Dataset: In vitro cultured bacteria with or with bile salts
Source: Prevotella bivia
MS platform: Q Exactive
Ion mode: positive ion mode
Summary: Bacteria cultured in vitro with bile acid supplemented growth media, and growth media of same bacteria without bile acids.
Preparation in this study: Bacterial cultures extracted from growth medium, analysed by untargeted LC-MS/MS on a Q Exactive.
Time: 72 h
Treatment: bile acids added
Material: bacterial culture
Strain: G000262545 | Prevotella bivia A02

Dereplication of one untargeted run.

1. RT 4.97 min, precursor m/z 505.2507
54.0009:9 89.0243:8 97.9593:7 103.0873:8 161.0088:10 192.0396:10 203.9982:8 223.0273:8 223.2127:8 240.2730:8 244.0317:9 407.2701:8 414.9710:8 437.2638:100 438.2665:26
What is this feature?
Unknown.

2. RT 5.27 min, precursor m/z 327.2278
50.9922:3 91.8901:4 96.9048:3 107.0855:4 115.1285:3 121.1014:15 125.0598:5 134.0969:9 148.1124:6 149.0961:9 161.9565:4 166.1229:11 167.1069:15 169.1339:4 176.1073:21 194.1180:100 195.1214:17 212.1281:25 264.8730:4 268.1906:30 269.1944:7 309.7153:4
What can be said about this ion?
C17H31N2O4+; most likely C17H27NO4 as [M+NH4]+. No structure assigned.
Peak formulas, by exact mass: 121.1014 = C9H13+ | 125.0598 = C7H9O2+ | 134.0969 = C9H12N+ | 148.1124 = C10H14N+ | 149.0961 = C10H13O+ | 166.1229 = C10H16NO+ | 167.1069 = C10H15O2+ | 176.1073 = C11H14NO+ | 194.1180 = C11H16NO2+ | 212.1281 = C11H18NO3+ | 268.1906 = C15H26NO3+ (loss of C2H5NO)

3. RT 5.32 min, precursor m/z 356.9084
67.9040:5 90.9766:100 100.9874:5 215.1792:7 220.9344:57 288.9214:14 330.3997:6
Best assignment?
No annotation.

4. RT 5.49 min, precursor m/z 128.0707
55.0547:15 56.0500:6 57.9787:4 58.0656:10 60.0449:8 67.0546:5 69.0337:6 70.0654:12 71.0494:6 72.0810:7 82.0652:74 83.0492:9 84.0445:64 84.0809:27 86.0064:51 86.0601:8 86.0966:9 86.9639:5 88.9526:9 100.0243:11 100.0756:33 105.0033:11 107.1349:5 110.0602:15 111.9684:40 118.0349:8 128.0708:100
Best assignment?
Composition C6H10NO2+; not identified further. Class: Carboxylic acids and derivatives.
Peak formulas, by exact mass: 55.0547 = C4H7+ (loss of C2H3NO2) | 56.0500 = C3H6N+ (loss of C3H4O2) | 58.0656 = C3H8N+ (loss of C3H2O2) | 60.0449 = C2H6NO+ (loss of C4H4O) | 67.0546 = C5H7+ (loss of CH3NO2) | 69.0337 = C4H5O+ (loss of C2H5NO) | 70.0654 = C4H8N+ (loss of C2H2O2) | 71.0494 = C4H7O+ (loss of C2H3NO) | 72.0810 = C4H10N+ (loss of C2O2) | 82.0652 = C5H8N+ (loss of CH2O2) | 83.0492 = C5H7O+ (loss of CH3NO) | 84.0445 = C4H6NO+ (loss of C2H4O) | 84.0809 = C5H10N+ (loss of CO2) | 86.0601 = C4H8NO+ (loss of C2H2O) | 100.0756 = C5H10NO+ (loss of CO) | 110.0602 = C6H8NO+ (loss of H2O) | 128.0708 = C6H10NO2+ (precursor)
Possible structures for C6H11NO3 [M+H-H2O]+ (probability): Allysine, NC(CCCC=O)C(=O)O: 0.07 | 5-oxo-norleucine, CC(=O)CCC(N)C(=O)O: 0.04 | 4-amino-5-oxohexanoic acid, CC(=O)C(N)CCC(=O)O: 0.04 | none of these: 0.85

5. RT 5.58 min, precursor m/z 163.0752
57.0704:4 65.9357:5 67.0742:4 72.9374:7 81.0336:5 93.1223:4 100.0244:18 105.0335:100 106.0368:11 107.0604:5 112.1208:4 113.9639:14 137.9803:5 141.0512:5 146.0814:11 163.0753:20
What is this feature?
Composition C10H11O2+; not identified further. May be an in-source fragment.
Peak formulas, by exact mass: 81.0336 = C5H5O+ (loss of C5H6O) | 105.0335 = C7H5O+ (loss of C3H6O) | 163.0753 = C10H11O2+ (precursor)
